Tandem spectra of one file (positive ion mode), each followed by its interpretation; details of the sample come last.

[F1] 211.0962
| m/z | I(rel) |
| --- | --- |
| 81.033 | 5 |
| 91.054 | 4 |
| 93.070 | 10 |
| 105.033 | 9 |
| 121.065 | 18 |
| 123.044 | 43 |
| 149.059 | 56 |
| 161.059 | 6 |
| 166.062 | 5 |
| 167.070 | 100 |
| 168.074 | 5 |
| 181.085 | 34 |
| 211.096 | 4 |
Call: The ion is C11H15O4+. Confidence 1.00. Retention time: 2.7 min.
Assigned peaks: 211.096 C11H15O4+ (precursor) | 181.085 C10H13O3+ | 167.070 C9H11O3+ | 161.059 C10H9O2+ | 149.059 C9H9O2+ | 123.044 C7H7O2+ | 121.065 C8H9O+ | 105.033 C7H5O+ | 93.070 C7H9+ | 91.054 C7H7+ | 81.033 C5H5O+

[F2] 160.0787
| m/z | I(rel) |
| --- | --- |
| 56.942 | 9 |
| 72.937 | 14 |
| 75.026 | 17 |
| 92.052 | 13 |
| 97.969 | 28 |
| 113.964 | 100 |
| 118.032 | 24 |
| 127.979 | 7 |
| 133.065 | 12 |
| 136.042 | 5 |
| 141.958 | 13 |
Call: No confident match or formula. Retention time: 2.6 min.

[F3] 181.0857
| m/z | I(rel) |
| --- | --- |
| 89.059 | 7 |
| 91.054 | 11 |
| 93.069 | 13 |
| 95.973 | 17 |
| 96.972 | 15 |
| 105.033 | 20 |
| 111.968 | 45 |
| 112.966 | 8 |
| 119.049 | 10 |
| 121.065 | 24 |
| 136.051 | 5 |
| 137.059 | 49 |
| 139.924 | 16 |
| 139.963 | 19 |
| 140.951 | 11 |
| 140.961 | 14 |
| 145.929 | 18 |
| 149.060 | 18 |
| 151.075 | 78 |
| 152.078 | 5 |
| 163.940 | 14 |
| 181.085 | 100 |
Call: The ion is C10H13O3+. Confidence 1.00. Retention time: 2.7 min.
Assigned peaks: 181.085 C10H13O3+ (precursor) | 151.075 C9H11O2+ | 149.060 C9H9O2+ | 137.059 C8H9O2+ | 121.065 C8H9O+ | 119.049 C8H7O+ | 105.033 C7H5O+ | 93.069 C7H9+ | 91.054 C7H7+ | 89.059 C4H9O2+

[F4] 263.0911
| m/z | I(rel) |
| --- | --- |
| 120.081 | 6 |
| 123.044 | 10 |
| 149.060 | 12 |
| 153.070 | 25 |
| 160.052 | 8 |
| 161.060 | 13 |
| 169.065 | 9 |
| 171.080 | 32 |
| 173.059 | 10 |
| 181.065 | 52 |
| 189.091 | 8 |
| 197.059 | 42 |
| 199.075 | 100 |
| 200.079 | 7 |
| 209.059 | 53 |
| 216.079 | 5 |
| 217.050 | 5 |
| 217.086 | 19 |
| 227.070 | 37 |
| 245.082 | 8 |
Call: C14H15O5+; most likely C14H14O5 as [M+H]+. No structure assigned. Confidence 0.95. Retention time: 2.6 min.
Assigned peaks: 227.070 C14H11O3+ | 217.086 C13H13O3+ | 209.059 C14H9O2+ | 199.075 C13H11O2+ | 197.059 C13H9O2+ | 189.091 C12H13O2+ | 181.065 C13H9O+ | 173.059 C11H9O2+ | 171.080 C12H11O+ | 169.065 C12H9O+ | 161.060 C10H9O2+ | 153.070 C12H9+ | 149.060 C9H9O2+ | 123.044 C7H7O2+

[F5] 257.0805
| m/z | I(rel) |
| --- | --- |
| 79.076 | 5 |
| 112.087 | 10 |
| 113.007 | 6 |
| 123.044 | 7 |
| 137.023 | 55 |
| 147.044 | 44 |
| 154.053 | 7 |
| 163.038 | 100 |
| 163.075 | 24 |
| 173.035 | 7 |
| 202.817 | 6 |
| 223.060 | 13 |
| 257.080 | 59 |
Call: C15H13O4+; most likely C15H12O4 as [M+H]+. No structure assigned. Confidence 0.88. Retention time: 2.6 min.
Ranked candidates for C15H12O4 [M+H]+: 0.17 Liquiritigenin, O=C1CC(c2ccc(O)cc2)Oc2cc(O)ccc21 | 0.14 isoliquiritigenin, O=C(C=Cc1ccc(O)cc1)c1ccc(O)cc1O | 0.10 1-(3,5-dihydroxyphenyl)-3-(4-hydroxyphenyl)prop-2-en-1-one, O=C(C=Cc1ccc(O)cc1)c1cc(O)cc(O)c1 | 0.07 1-(3,4-dihydroxyphenyl)-3-(4-hydroxyphenyl)prop-2-en-1-one, O=C(C=Cc1ccc(O)cc1)c1ccc(O)c(O)c1 | 0.04 1-(2,5-dihydroxyphenyl)-3-(3-hydroxyphenyl)prop-2-en-1-one, O=C(C=Cc1cccc(O)c1)c1cc(O)ccc1O | 0.48 something else
Assigned peaks: 257.080 C15H13O4+ (precursor) | 163.038 C9H7O3+ | 147.044 C9H7O2+ | 137.023 C7H5O3+ | 123.044 C7H7O2+

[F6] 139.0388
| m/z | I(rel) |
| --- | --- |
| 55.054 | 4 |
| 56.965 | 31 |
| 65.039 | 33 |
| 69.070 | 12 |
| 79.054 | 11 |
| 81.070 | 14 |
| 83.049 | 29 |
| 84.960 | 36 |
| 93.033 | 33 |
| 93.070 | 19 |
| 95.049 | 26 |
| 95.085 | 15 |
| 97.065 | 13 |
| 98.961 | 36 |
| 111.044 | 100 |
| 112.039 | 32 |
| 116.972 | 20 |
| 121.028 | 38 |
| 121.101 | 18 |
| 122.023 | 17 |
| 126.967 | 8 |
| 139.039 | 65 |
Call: The ion is C7H7O3+. Confidence 1.00. Retention time: 2.7 min.
Assigned peaks: 139.039 C7H7O3+ (precursor) | 121.028 C7H5O2+ | 111.044 C6H7O2+ | 95.049 C6H7O+ | 93.033 C6H5O+ | 83.049 C5H7O+ | 65.039 C5H5+ | 55.054 C4H7+

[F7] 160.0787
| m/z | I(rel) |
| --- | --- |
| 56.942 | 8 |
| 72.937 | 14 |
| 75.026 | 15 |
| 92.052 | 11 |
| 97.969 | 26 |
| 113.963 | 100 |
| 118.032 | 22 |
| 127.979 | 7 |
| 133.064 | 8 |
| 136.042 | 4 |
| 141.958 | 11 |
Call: Not annotated. Retention time: 2.8 min.

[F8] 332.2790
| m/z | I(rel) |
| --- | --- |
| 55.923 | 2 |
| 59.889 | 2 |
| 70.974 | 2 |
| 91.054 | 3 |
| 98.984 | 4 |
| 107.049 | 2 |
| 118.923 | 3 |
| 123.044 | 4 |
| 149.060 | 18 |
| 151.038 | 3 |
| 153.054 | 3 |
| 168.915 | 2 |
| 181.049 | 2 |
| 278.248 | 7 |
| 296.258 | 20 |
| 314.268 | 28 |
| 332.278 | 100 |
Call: C18H38NO4+; most likely C18H37NO4 as [M+H]+. No structure assigned. Confidence 0.87. Retention time: 2.7 min.
Assigned peaks: 332.278 C18H38NO4+ (precursor) | 314.268 C18H36NO3+ | 296.258 C18H34NO2+ | 278.248 C18H32NO+ | 123.044 C7H7O2+ | 107.049 C7H7O+ | 91.054 C7H7+

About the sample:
The study covers: Aspergillaceae sp., Meruliaceae sp.
MS platform: Q Exactive Plus
Study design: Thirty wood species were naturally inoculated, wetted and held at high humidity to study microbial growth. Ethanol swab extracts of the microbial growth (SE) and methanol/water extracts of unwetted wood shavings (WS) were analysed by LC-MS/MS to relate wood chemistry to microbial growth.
Material: unwetted wood shavings
Extract: 50/50 methanol/water
Study: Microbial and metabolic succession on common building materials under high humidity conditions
